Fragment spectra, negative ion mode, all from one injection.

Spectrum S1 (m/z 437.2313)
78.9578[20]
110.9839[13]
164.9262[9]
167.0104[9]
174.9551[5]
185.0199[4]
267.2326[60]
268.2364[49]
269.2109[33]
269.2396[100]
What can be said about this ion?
Composition C20H38O8P-; not identified further. Another ion of the same compound would help confirm this. Confidence 0.94. Elutes at 11.1 min. Collision energy 40.
Peak assignments: 78.9578: O3P-; 110.9839: CH4O4P-; 167.0104: C4H8O5P-; 185.0199: C4H10O6P-; 267.2326: C17H31O2-; 269.2109: C16H29O3-

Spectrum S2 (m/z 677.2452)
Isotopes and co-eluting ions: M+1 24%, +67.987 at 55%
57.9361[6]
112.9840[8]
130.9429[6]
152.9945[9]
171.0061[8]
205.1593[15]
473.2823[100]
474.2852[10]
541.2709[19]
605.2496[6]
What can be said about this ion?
Not annotated. Elutes at 11.1 min. Collision energy 40.

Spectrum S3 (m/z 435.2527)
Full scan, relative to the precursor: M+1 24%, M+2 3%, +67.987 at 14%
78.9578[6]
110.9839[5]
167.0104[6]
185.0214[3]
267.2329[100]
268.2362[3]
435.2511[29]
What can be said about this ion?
[M-H]- of LPA 18:1, C21H41O7P. Confidence 0.94. Elutes at 11.0 min. Collision energy 40.
Peak assignments: 78.9578: O3P-; 110.9839: CH4O4P-; 167.0104: C4H8O5P-; 267.2329: C17H31O2-; 435.2511: C21H40O7P- (precursor)

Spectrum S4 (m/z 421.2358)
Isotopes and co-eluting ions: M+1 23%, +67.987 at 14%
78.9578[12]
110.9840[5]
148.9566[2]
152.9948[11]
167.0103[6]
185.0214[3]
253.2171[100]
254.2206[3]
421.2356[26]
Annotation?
Likely formula C20H39O7P ([M-H]-, ion C20H38O7P-). Confidence 0.97. Elutes at 11.2 min. Collision energy 40.
Peak assignments: 78.9578: O3P-; 110.9840: CH4O4P-; 152.9948: C3H6O5P-; 167.0103: C4H8O5P-; 253.2171: C16H29O2-; 421.2356: C20H38O7P- (precursor)
Candidates for C20H39O7P [M-H]-, with the chance of each: CCCCCCC=CCCCCCCCC(=O)OCC(O)COP(=O)(O)OC (in silico) (17%); CCCCCCC=CCCCCCCCC(=O)OC(CO)COP(=O)(O)OC (in silico) (4%); none of these (79%)

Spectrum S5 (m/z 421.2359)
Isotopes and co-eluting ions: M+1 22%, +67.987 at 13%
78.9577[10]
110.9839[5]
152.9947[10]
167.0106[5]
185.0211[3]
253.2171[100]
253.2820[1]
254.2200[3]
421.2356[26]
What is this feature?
Composition C20H38O7P-; not identified further. Confidence 0.97. Elutes at 11.0 min. Collision energy 40.
Peak assignments: 78.9577: O3P-; 110.9839: CH4O4P-; 152.9947: C3H6O5P-; 167.0106: C4H8O5P-; 253.2171: C16H29O2-; 421.2356: C20H38O7P- (precursor)

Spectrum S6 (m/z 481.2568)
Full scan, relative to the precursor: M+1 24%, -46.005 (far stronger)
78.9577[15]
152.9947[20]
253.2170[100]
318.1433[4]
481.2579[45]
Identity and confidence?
Composition C22H42O9P-; not identified further. Confidence 1.00. Elutes at 11.0 min. Collision energy 40.
Peak assignments: 78.9577: O3P-; 152.9947: C3H6O5P-; 253.2170: C16H29O2-; 481.2579: C22H42O9P- (precursor)

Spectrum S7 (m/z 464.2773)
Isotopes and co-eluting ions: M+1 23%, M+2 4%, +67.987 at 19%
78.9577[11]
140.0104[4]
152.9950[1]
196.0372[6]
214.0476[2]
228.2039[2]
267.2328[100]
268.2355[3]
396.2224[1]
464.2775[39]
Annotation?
lysophosphatidylethanolamine; LPE 17:1; C22H44NO7P; [M-H]-. Elutes at 11.2 min. Collision energy 40.
Peak assignments: 78.9577: O3P-; 196.0372: C5H11NO5P-; 267.2328: C17H31O2-; 464.2775: C22H43NO7P- (precursor)

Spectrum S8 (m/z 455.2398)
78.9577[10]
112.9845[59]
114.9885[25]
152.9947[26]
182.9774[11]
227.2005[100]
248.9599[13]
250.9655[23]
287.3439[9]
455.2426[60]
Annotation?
Composition C20H40O9P-; not identified further. Likely class: Glycerophospholipids. Confidence 0.98. Elutes at 11.1 min. Collision energy 40.
Peak assignments: 78.9577: O3P-; 152.9947: C3H6O5P-; 227.2005: C14H27O2-; 455.2426: C20H40O9P- (precursor)

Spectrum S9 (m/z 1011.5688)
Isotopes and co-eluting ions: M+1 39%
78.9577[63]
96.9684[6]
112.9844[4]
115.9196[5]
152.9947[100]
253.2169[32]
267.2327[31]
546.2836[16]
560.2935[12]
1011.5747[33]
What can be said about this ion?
Unknown. Elutes at 11.1 min. Collision energy 40.

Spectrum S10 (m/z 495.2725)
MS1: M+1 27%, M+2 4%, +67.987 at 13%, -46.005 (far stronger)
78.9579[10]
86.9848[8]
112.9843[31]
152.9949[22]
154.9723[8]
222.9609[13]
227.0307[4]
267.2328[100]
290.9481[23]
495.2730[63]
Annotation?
Fragments are those of a lysophosphatidylglycerol. Mass fits LPG 17:1, C23H45O9P, as [M-H]-. Elutes at 11.1 min. Collision energy 40.
Peak assignments: 78.9579: O3P-; 152.9949: C3H6O5P-; 267.2328: C17H31O2-; 495.2730: C23H44O9P- (precursor)

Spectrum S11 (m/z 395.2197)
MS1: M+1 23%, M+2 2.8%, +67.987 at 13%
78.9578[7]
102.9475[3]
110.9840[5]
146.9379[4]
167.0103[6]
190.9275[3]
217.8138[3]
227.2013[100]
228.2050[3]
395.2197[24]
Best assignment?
Likely formula C18H37O7P ([M-H]-, ion C18H36O7P-). Confidence 0.98. Elutes at 11.1 min. Collision energy 40.
Peak assignments: 78.9578: O3P-; 110.9840: CH4O4P-; 167.0103: C4H8O5P-; 227.2013: C14H27O2-; 395.2197: C18H36O7P- (precursor)
Candidates for C18H37O7P [M-H]-, with the chance of each: CCCCCCCCCCCCCC(=O)OCC(O)COP(=O)(O)OC (in silico) (14%); (2-methoxy-3-phosphonooxypropyl) tetradecanoate, CCCCCCCCCCCCCC(=O)OCC(COP(=O)(O)O)OC (5%); CCCCCCCCCCCCCC(=O)OC(CO)COP(=O)(O)OC (in silico) (4%); none of these (77%)

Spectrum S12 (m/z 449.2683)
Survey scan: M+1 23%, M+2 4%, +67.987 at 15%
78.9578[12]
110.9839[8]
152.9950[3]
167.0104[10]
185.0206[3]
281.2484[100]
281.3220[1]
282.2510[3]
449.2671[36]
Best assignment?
Likely formula C22H43O7P ([M-H]-, ion C22H42O7P-). Confidence 0.98. Elutes at 11.2 min. Collision energy 40.
Peak assignments: 78.9578: O3P-; 110.9839: CH4O4P-; 167.0104: C4H8O5P-; 281.2484: C18H33O2-; 449.2671: C22H42O7P- (precursor)
Candidates for C22H43O7P [M-H]-, with the chance of each: CCCCCCCCC=CCCCCCCCC(=O)OCC(O)COP(=O)(O)OC (47%); CCCCCCCCC=CCCCCCCCC(=O)OC(CO)COP(=O)(O)OC (17%); (2-methoxy-3-phosphonooxypropyl) (Z)-octadec-9-enoate, CCCCCCCCC=CCCCCCCCC(=O)OCC(COP(=O)(O)O)OC (4%); none of these (32%)

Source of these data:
Organism or sample type: Edwardsiella tarda
Acquired on: Agilent 6470A
Sample: time: 5 h; strain: ATCC 15947; treatment: control (no arginine); material: Bacterial cells; medium: M9 minimal medium; chromatography: Normal phase; Agilent ZORBAX Eclipse Plus C18 (100 x 2.1 mm, 3.5 µm)
Data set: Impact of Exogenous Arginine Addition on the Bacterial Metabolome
